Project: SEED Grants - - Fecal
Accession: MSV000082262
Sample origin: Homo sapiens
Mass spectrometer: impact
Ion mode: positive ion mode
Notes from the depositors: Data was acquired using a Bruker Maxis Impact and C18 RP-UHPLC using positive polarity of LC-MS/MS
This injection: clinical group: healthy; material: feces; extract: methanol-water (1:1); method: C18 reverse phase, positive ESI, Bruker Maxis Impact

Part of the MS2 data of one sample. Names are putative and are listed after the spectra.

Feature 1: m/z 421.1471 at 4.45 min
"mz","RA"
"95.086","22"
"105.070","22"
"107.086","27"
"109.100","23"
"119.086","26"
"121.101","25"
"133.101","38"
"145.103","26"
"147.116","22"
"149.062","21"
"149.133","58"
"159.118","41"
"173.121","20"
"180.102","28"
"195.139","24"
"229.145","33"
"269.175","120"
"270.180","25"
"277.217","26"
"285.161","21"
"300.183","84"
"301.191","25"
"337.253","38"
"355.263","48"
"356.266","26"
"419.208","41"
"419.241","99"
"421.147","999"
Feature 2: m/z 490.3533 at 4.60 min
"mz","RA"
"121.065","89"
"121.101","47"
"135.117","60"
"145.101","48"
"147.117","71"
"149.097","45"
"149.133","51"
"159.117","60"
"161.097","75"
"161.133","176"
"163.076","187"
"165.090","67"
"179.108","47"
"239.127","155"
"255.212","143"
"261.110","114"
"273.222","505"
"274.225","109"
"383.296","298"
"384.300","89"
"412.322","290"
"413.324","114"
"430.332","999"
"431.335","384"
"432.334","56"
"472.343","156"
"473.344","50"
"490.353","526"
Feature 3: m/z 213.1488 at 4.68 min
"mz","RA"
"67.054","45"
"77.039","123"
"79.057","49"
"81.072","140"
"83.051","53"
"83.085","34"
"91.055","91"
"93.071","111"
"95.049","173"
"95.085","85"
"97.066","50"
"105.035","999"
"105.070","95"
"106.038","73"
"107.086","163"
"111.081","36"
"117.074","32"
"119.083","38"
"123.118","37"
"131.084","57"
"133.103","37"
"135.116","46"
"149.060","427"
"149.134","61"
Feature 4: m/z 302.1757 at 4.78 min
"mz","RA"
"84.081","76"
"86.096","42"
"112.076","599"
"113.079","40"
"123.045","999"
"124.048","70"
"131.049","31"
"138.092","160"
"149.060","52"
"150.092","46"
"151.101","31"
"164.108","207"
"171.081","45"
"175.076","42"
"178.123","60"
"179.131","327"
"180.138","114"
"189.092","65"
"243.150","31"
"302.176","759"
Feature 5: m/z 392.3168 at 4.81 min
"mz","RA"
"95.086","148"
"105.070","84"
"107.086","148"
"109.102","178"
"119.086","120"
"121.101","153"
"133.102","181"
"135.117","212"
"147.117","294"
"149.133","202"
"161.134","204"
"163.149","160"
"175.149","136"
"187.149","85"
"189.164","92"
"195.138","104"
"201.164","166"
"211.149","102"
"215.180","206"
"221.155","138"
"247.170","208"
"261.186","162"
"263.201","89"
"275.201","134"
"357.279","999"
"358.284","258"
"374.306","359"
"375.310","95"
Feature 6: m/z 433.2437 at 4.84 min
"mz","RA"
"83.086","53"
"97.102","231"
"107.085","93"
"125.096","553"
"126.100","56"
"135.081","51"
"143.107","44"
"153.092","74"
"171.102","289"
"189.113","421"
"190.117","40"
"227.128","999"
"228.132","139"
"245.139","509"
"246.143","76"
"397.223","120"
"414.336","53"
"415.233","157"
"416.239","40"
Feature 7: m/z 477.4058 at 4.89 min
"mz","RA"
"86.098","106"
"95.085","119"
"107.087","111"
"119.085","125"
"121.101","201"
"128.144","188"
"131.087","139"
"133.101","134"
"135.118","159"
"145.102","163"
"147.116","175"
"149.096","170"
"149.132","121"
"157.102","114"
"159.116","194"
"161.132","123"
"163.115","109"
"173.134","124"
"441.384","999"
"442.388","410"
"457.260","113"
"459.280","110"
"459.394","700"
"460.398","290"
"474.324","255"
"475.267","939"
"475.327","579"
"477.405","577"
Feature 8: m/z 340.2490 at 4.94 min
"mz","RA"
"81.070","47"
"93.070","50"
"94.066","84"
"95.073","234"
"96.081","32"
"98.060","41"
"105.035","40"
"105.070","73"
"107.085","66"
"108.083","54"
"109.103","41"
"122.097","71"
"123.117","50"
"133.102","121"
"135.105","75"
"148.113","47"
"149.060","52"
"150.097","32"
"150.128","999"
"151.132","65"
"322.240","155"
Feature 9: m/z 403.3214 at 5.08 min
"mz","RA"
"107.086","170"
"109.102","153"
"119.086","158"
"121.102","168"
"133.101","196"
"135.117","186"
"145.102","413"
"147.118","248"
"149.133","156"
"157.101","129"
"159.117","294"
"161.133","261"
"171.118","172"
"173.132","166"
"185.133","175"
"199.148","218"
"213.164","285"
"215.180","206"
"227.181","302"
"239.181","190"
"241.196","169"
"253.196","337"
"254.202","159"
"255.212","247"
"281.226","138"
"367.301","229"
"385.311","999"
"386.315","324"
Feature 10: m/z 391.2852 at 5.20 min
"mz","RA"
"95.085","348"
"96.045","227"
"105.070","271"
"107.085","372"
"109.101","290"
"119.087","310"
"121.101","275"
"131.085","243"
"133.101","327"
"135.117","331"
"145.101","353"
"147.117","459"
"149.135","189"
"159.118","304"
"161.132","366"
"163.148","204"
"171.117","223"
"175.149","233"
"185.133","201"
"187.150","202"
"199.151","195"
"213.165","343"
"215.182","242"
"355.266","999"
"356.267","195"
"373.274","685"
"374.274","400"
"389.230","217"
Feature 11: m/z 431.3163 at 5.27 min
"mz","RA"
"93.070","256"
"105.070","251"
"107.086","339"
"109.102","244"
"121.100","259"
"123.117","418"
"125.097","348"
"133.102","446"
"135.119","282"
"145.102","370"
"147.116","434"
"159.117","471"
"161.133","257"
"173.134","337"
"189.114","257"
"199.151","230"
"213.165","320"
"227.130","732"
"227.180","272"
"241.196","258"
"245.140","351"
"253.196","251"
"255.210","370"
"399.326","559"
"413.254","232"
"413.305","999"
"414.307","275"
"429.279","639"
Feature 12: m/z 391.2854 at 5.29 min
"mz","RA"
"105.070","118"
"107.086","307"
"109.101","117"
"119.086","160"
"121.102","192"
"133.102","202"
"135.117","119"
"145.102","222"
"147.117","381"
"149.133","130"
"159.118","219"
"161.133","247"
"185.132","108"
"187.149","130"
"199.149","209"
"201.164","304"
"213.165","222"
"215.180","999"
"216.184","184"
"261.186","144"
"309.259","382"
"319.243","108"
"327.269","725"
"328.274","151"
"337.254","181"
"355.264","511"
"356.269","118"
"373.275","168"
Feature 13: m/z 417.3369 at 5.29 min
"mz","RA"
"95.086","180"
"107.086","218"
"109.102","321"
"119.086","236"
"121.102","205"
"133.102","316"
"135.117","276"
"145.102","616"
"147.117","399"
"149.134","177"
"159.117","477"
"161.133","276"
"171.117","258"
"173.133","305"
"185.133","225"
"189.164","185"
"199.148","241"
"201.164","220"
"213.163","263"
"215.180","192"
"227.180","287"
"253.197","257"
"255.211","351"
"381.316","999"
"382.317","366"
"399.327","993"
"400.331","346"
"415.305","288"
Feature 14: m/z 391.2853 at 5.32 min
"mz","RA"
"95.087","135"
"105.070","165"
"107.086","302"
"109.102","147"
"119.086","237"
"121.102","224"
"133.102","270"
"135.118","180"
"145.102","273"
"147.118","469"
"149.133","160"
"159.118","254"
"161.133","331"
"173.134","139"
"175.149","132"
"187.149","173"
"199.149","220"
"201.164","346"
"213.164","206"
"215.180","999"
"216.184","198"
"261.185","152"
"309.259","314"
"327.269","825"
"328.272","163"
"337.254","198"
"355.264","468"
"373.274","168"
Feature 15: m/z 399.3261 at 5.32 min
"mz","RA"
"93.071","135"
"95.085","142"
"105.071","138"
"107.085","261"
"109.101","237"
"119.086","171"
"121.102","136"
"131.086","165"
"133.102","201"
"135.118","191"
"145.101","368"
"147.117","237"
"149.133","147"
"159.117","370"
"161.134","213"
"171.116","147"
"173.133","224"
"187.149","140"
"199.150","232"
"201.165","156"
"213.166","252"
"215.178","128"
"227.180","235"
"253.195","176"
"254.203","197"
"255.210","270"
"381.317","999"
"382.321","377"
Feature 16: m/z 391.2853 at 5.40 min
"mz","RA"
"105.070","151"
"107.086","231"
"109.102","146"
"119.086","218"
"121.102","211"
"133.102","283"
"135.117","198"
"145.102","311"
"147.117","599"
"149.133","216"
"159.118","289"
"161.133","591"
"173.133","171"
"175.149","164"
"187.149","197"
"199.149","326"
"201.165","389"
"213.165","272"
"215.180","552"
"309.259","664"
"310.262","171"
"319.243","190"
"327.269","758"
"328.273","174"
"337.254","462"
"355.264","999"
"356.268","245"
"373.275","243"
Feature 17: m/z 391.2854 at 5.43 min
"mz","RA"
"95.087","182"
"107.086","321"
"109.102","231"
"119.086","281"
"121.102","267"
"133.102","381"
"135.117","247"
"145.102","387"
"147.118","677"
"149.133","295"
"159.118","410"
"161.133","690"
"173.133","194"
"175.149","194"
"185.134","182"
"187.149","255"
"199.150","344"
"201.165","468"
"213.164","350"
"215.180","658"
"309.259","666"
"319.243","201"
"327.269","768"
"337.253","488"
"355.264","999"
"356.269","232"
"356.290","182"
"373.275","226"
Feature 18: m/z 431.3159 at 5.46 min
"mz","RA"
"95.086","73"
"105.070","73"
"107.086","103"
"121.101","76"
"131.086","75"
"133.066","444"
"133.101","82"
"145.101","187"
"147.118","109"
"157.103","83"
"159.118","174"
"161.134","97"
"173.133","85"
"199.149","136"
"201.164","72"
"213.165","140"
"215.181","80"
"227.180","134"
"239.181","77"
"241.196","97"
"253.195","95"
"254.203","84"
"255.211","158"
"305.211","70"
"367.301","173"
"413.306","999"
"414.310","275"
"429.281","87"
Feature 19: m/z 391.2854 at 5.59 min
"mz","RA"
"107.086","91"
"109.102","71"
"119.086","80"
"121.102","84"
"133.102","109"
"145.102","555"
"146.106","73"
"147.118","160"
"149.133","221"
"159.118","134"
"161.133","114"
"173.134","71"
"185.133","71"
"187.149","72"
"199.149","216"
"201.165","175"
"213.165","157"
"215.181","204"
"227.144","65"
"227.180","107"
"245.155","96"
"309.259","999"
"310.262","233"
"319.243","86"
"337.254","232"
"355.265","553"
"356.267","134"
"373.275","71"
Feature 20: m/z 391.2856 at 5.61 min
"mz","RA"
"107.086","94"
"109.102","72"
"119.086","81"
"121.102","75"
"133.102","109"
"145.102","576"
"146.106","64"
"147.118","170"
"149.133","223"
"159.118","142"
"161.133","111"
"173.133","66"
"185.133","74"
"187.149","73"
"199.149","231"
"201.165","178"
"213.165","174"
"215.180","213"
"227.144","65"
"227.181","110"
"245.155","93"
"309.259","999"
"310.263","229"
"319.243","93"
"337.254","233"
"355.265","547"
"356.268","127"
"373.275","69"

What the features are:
1 (421.1471): Ion C19H26NaO9+, likely [M+Na]+ of C19H26O9; structure open. Likely class: Benzene and substituted derivatives. Another ion of the same compound would help confirm this. Confidence 0.91.
2 (490.3533): Ion C29H48NO5+, likely [M+H]+ of C29H47NO5; structure open. Likely class: Steroids and steroid derivatives.
Candidates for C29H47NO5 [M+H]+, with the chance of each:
CC(=O)OC1CC(CO)CNC12OC1CC3C4CCC5CC(O)CCC5(C)C4CCC3(C)C1C2C (in silico) 15%
CC(=O)OC1CCC2(C)C(CCC3C2CCC2(C)C3CC3OC4(NCC(CO)CC4O)C(C)C32)C1 (in silico) 3%
none of these 82%
3 (213.1488): The ion is C12H21O3+.
4 (302.1757): Ion C18H24NO3+, likely [M+H]+ of C18H23NO3; structure open. Confidence 0.93.
Candidates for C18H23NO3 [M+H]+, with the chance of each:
O=C(C=CC=CCCc1ccc(O)c(O)c1)N1CCCCC1 (in silico) 19%
none of these 81%
5 (392.3168): The ion is C24H42NO3+. Likely class: Steroids and steroid derivatives.
6 (433.2437): Ion formula probably C21H37O9+.
7 (477.4058): The ion is C29H53N2O3+.
Candidates, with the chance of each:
CC(CCNCCCCCC(=O)NO)C1CCC2C3C(O)CC4CCCCC4(C)C3CCC12C as [M+H]+ 6%
COC(=O)CCC(C)C1CCC2C3C(O)CC4CC(NCCCCN)CCC4(C)C3CCC12C as [M+H]+ 5%
CC(CCC(=O)NCC[N+](C)(C)C)C1CCC2C3CCC4CC(O)CCC4(C)C3CC(O)C12C as [M]+ 5%
CC(CCC(=O)NCCCCCN)C1CCC2C3CC(O)C4CC(O)CCC4(C)C3CCC12C as [M+H]+ (in silico) 4%
none of these 80%
8 (340.2490): Ion C19H34NO4+, likely [M+H]+ of C19H33NO4; structure open. Confidence 0.87.
9 (403.3214): C26H46O5, [M+H-2H2O]+, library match (level 2). SMILES CC12C(O)CC3C(C(O)CC4CC(O)CCC43C)C1CCC2C(C)CCC(O)CCO. Belongs to Steroids and steroid derivatives.
10 (391.2852): The ion is C24H39O4+. Likely class: Steroids and steroid derivatives.
11 (431.3163): The ion is C27H43O4+. Likely class: Steroids and steroid derivatives. Confidence 0.99.
12 (391.2854): Putatively 12-Ketolithocholic acid (C24H38O4, [M+H]+): CC(CCC(=O)O)C1CCC2C3CCC4CC(O)CCC4(C)C3CC(=O)C12C
13 (417.3369): Ion C27H45O3+, likely [M+H-2H2O]+ of C27H48O5; structure open. Likely class: Steroids and steroid derivatives. Confidence 0.88.
Candidates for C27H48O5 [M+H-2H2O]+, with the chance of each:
CC(CO)CC(O)CC(C)C1CCC2C3C(O)CC4CC(O)CCC4(C)C3CC(O)C12C 6%
Latimerol, CC(CCCC(CO)CO)C1CCC2C3C(O)CC4CC(O)CCC4(C)C3CC(O)C12C 5%
5beta-Bufol, CC(CCCC(C)(O)CO)C1CCC2C3C(O)CC4CC(O)CCC4(C)C3CC(O)C12C 4%
none of these 85%
14 (391.2853): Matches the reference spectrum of 12-Ketolithocholic acid. Formula C24H38O4, ion [M+H]+, structure CC(CCC(=O)O)C1CCC2C3CCC4CC(O)CCC4(C)C3CC(=O)C12C. (Lipids and lipid-like molecules / Steroids and steroid derivatives)
15 (399.3261): Level 3: related to the [M+H-2H2O]+ ion of trihydroxycholestanoic acid, CC(CCCC(C)C1CCC2C3C(O)CC4CC(O)CCC4(C)C3CC(O)C12C)C(=O)O, with -O (-15.9949 Da). Ion formula C27H43O2+. Treat the relationship as a lead only. May be an in-source fragment of 11.
16 (391.2853): 12-Ketolithocholic acid, C24H38O4, [M+H]+, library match (level 2). SMILES C12CC(=O)C3(C)C(C(C)CCC(=O)O)CCC3C1CCC1CC(O)CCC12C
17 (391.2854): Putatively 12-Ketolithocholic acid (C24H38O4, [M+H]+): CC(CCC(=O)O)C1CCC2C3CCC4CC(O)CCC4(C)C3CC(=O)C12C. Belongs to Lipids and lipid-like molecules > Steroids and steroid derivatives.
18 (431.3159): The ion is C27H43O4+. Likely class: Steroids and steroid derivatives.
19 (391.2854): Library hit: 12-Ketolithocholic acid; C24H38O4; [M+H]+; CC(CCC(=O)O)C1CCC2C3CCC4CC(O)CCC4(C)C3CC(=O)C12C.
20 (391.2856): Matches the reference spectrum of 12-Ketolithocholic acid. Formula C24H38O4, ion [M+H]+, structure CC(CCC(=O)O)C1CCC2C3CCC4CC(O)CCC4(C)C3CC(=O)C12C. Compound class: Lipids and lipid-like molecules / Steroids and steroid derivatives.
